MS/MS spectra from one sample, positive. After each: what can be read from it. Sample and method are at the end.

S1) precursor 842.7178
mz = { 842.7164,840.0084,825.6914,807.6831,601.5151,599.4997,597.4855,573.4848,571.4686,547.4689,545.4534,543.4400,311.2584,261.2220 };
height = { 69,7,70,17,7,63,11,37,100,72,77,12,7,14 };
label = ["C53H96NO6+ precursor","","","C53H91O5+","","","C39H65O4+","C37H65O4+","","","","C35H59O4+","C19H35O3+","C18H29O+"]
Interpretation: Formula only (level 4): ion C53H96NO6+; adduct uncertain. RT = 585 s

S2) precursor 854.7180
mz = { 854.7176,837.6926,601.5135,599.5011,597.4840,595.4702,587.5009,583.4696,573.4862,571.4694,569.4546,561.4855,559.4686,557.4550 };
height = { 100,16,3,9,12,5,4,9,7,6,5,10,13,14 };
label = ["C54H96NO6+ precursor","C54H93O6+","","C39H67O4+","","C39H63O4+","C38H67O4+","C38H63O4+","C37H65O4+","C37H63O4+","C37H61O4+","C36H65O4+","","C36H61O4+"]
Interpretation: triacylglycerol; TG 51:6; C54H92O6; [M+NH4]+. RT = 585 s

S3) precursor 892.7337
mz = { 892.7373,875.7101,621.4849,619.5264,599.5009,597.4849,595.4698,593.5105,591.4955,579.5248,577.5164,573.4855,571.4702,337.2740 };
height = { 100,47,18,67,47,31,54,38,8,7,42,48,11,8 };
label = ["C57H98NO6+ precursor","C57H95O6+","C41H65O4+","C39H71O5+","C39H67O4+","C39H65O4+","C39H63O4+","","C37H67O5+","","C37H69O4+","C37H65O4+","C37H63O4+","C21H37O3+"]
Interpretation: [M+NH4]+ of TG 54:8, C57H94O6 (rule-based lipid annotation). RT = 586 s

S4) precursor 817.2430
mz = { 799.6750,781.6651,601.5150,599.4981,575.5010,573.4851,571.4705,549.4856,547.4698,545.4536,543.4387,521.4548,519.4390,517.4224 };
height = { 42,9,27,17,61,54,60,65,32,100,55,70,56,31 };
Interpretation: Unknown. RT = 587 s

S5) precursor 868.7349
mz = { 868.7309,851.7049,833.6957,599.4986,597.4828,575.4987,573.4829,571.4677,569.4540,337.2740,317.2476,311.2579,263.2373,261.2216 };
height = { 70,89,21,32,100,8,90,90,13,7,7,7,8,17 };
label = ["C55H98NO6+ precursor","","","","","","","","C37H61O4+","C21H37O3+","C21H33O2+","C19H35O3+","C18H31O+","C18H29O+"]
Interpretation: The ion is best explained as C55H98NO6+. RT = 591 s

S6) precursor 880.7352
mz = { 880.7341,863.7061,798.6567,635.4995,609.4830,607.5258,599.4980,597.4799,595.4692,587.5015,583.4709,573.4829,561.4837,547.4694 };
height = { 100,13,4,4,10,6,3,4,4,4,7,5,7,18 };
label = ["C56H98NO6+ precursor","","C50H88NO6+","","","","","C38H63NO4+•","C39H63O4+","C38H67O4+","C38H63O4+","","","C35H63O4+"]
Interpretation: Ion formula C56H98NO6+; adduct and structure open. Class: Glycerolipids. RT = 591 s

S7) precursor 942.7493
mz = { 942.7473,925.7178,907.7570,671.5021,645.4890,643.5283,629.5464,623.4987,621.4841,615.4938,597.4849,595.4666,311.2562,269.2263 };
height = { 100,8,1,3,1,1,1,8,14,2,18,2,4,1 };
label = ["C61H100NO6+ precursor","","","C45H67O4+","C43H65O4+","C41H71O5+","","","","","C39H65O4+","","","C20H29+"]
Interpretation: Precursor ion composition C61H100NO6+; no structure assigned. RT = 591 s

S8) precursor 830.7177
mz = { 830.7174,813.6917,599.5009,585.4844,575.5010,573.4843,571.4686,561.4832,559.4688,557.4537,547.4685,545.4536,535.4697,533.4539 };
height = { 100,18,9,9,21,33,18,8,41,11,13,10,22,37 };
label = ["C52H96NO6+ precursor","","C39H67O4+","","C37H67O4+","","","","","C36H61O4+","","C35H61O4+","C34H63O4+","C34H61O4+"]
Interpretation: The ion is best explained as C52H96NO6+. RT = 593 s

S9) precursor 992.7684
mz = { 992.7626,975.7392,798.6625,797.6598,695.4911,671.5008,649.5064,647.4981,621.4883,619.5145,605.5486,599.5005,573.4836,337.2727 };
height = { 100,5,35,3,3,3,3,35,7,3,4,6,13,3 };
label = ["C65H102NO6+ precursor","C65H99O6+","","C58H85O+","","C45H67O4+","","","C41H65O4+","","C39H73O4+","C39H67O4+","","C21H37O3+"]
Interpretation: Level 4: C65H102NO6+. RT = 593 s

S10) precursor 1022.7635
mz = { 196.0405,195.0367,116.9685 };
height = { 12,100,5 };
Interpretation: No confident match or formula. RT = 602 s

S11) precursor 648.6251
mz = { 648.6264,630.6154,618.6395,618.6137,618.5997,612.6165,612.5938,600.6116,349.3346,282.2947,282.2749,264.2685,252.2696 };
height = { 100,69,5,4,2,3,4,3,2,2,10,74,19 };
label = ["C42H82NO3+ precursor","C42H80NO2+","","","","","","C41H78NO+","","","","C18H34N+","C17H34N+"]
Interpretation: Likely formula C42H81NO3 ([M+H]+, ion C42H82NO3+). Class: Sphingolipids. RT = 605 s

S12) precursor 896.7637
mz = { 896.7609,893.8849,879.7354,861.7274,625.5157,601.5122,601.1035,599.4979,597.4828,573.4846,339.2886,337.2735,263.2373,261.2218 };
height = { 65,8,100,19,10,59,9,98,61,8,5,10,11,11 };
label = ["","","","","C41H69O4+","C38H67NO4+•","","","","C37H65O4+","C21H39O3+","C21H37O3+","C18H31O+","C18H29O+"]
Interpretation: The ion is best explained as C57H102NO6+. RT = 606 s

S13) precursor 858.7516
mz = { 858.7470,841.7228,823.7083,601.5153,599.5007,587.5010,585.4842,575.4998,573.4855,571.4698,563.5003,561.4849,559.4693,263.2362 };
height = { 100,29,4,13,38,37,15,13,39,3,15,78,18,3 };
label = ["C54H100NO6+ precursor","","","","C39H67O4+","C38H67O4+","","","C37H65O4+","","C36H67O4+","C36H65O4+","C36H63O4+",""]
Interpretation: Level 4: C54H100NO6+. RT = 608 s

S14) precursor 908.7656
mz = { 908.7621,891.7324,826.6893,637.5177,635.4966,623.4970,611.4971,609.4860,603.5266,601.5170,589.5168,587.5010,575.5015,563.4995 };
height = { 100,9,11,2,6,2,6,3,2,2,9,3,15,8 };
label = ["C58H102NO6+ precursor","","C52H92NO6+","C42H69O4+","C41H65NO4+•","C40H65NO4+•","","C40H65O4+","C38H69NO4+•","C39H69O4+","C38H69O4+","C38H67O4+","C37H67O4+",""]
Interpretation: Level 4: C58H102NO6+. RT = 609 s

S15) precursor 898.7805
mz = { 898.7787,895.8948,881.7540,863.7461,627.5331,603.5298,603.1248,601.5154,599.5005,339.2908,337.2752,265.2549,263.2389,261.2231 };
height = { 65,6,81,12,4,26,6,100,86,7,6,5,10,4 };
label = ["C57H104NO6+ precursor","","","C57H99O5+","C41H71O4+","","","","C39H67O4+","C21H39O3+","C21H37O3+","C18H33O+","C18H31O+",""]
Interpretation: Precursor ion composition C57H104NO6+; no structure assigned. RT = 616 s

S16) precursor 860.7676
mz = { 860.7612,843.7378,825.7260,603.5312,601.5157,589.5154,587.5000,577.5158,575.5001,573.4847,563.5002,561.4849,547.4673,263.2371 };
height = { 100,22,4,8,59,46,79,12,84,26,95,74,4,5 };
label = ["","","","","C39H69O4+","","","","","C37H65O4+","","C36H65O4+","","C18H31O+"]
Interpretation: Formula only (level 4): ion C54H102NO6+; adduct uncertain. RT = 620 s

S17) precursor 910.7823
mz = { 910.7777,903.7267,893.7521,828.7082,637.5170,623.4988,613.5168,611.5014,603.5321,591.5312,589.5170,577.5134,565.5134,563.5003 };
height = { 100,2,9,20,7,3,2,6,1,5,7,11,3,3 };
label = ["C58H104NO6+ precursor","","","C52H94NO6+","C42H69O4+","","C40H69O4+","C40H67O4+","C39H71O4+","","C38H69O4+","","","C36H67O4+"]
Interpretation: Formula only (level 4): ion C58H104NO6+; adduct uncertain. RT = 621 s

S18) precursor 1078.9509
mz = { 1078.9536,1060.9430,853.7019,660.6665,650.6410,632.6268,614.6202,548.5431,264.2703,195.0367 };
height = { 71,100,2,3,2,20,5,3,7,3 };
label = ["C66H128NO9+ precursor","C66H126NO8+","","","","","C42H80NO+","","C18H34N+",""]
Interpretation: Likely formula C66H127NO9 ([M+H]+, ion C66H128NO9+). Class: Sphingolipids. RT = 622 s.
Candidates for C66H127NO9 [M+H]+, with the chance of each: CCCCCCCCCCCCCC=CC(O)C(COC1OC(CO)C(O)C(O)C1OC(=O)CCCCCCCCCCCCCCCCC)NC(=O)CCCCCCCCCCCCCCCCCCCCCCC (in silico), p=15%; CCCCCCCCCCCCCC=CC(O)C(COC1OC(COC(=O)CCCCCCCCCCCCCCCCC)C(O)C(O)C1O)NC(=O)CCCCCCCCCCCCCCCCCCCCCCC (in silico), p=8%; something else, p=77%

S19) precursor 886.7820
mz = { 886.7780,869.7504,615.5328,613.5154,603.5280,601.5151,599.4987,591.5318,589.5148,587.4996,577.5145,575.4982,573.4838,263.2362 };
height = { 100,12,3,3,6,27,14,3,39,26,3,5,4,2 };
label = ["C56H104NO6+ precursor","","C40H71O4+","","C38H69NO4+•","","","C38H71O4+","","","","","","C18H31O+"]
Interpretation: Precursor ion composition C56H104NO6+; no structure assigned. RT = 623 s

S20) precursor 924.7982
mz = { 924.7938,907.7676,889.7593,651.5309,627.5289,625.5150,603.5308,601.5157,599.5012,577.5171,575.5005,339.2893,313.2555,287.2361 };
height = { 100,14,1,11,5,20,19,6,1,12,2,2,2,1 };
label = ["C59H106NO6+ precursor","","","","","","","","C39H67O4+","C37H69O4+","C37H67O4+","C21H39O3+","C22H33O+","C20H31O+"]
Interpretation: Precursor ion composition C59H106NO6+; no structure assigned. RT = 624 s

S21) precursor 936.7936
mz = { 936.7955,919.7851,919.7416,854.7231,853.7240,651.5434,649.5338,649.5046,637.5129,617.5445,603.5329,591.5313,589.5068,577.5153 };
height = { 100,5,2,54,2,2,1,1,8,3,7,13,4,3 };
label = ["C60H106NO6+ precursor","","","C54H96NO6+","","","","","","","C39H71O4+","","",""]
Interpretation: Ion formula C60H106NO6+; adduct and structure open. Class: Glycerolipids. RT = 624 s

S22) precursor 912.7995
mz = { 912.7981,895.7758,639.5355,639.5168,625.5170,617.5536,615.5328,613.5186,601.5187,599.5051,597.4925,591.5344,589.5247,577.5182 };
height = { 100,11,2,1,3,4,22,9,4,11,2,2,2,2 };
label = ["C58H106NO6+ precursor","C58H103O6+","C42H71O4+","","C41H69O4+","C40H73O4+","C40H71O4+","C40H69O4+","C39H69O4+","C39H67O4+","C39H65O4+","C38H71O4+","C38H69O4+","C37H69O4+"]
Interpretation: Level 3: TG 55:5 | C58H102O6 | [M+NH4]+. RT = 627 s

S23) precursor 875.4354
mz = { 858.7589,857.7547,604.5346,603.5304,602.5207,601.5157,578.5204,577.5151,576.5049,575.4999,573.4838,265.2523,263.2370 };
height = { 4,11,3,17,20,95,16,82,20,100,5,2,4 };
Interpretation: Not annotated. RT = 628 s

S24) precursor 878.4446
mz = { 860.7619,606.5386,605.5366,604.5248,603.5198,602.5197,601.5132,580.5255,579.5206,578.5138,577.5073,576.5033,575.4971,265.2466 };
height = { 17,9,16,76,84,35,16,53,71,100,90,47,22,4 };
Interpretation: No confident match or formula. RT = 628 s

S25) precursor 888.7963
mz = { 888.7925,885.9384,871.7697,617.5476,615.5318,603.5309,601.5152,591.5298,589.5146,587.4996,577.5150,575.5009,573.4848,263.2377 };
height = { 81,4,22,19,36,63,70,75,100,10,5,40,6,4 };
label = ["","","","C40H73O4+","C40H71O4+","","","","","","","C37H67O4+","C37H65O4+","C18H31O+"]
Interpretation: The ion is best explained as C56H106NO6+. RT = 634 s

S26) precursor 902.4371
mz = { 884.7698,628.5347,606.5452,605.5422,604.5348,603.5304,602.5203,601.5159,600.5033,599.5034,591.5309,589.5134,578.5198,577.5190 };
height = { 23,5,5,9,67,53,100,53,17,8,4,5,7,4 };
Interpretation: Unassigned. RT = 634 s

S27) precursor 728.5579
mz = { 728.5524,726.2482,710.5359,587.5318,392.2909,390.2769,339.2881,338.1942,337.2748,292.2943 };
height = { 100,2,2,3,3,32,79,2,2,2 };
label = ["C41H79NO7P+ precursor","","","","","C20H41NO4P+","C21H39O3+","","C21H37O3+",""]
Interpretation: [M+H]+ of C41H78NO7P. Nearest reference: PE O-36:3; the fit is partial. (ether phosphatidylethanolamine). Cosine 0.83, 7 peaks. RT = 635 s

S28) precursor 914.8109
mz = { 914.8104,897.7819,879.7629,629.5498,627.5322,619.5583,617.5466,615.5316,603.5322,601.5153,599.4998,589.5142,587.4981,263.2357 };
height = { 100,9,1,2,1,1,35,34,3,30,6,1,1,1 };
label = ["C58H108NO6+ precursor","","","C41H73O4+","","","","C40H71O4+","C39H71O4+","","","","",""]
Interpretation: The ion is best explained as C58H108NO6+. RT = 636 s

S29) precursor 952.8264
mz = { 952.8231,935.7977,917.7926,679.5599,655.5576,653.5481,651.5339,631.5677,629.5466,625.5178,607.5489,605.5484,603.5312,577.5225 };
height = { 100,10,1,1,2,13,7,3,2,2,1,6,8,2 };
label = ["","","C61H105O5+","C44H73NO4+•","C42H73NO4+•","C43H73O4+","C43H71O4+","C41H75O4+","","C41H69O4+","C42H71O2+","C39H73O4+","","C37H69O4+"]
Interpretation: Formula only (level 4): ion C61H110NO6+; adduct uncertain. RT = 637 s

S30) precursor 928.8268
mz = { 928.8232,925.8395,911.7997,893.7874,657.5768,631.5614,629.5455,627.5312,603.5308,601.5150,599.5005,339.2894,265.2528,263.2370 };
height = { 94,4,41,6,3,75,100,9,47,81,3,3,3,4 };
label = ["","","","","","","","C41H71O4+","","","","","",""]
Interpretation: The ion is best explained as C59H110NO6+. RT = 642 s

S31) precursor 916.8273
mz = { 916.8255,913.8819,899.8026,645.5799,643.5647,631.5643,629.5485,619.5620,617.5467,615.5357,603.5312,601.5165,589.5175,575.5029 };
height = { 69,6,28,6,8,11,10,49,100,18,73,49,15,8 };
label = ["C58H110NO6+ precursor","","C58H107O6+","C42H77O4+","C42H75O4+","C41H75O4+","C41H73O4+","","","C40H71O4+","","C39H69O4+","C38H69O4+","C37H67O4+"]
Interpretation: Lipid: TG 55:3 (C58H106O6, [M+NH4]+). RT = 646 s

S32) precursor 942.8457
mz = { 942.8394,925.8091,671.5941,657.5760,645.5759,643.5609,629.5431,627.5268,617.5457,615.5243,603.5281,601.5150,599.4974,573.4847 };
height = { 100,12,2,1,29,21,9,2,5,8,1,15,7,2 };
label = ["C60H112NO6+ precursor","","C44H79O4+","","","","C40H71NO4+•","","","C39H69NO4+•","","","","C37H65O4+"]
Interpretation: Level 4: C60H112NO6+. RT = 650 s

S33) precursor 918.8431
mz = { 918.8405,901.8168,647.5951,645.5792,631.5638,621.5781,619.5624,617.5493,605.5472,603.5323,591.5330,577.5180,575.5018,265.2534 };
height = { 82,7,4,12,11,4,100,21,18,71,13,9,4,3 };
label = ["C58H112NO6+ precursor","","","C42H77O4+","C41H75O4+","","","C40H73O4+","C39H73O4+","C39H71O4+","C38H71O4+","C37H69O4+","C37H67O4+",""]
Interpretation: triacylglycerol; TG 55:2; C58H108O6; [M+NH4]+. Sum composition; the individual chains are not resolved. RT = 656 s

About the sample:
Source: Mus musculus
Run details: health: control; genotype: db/m control; method: positive ion mode; material: Sciatic Nerve
Study: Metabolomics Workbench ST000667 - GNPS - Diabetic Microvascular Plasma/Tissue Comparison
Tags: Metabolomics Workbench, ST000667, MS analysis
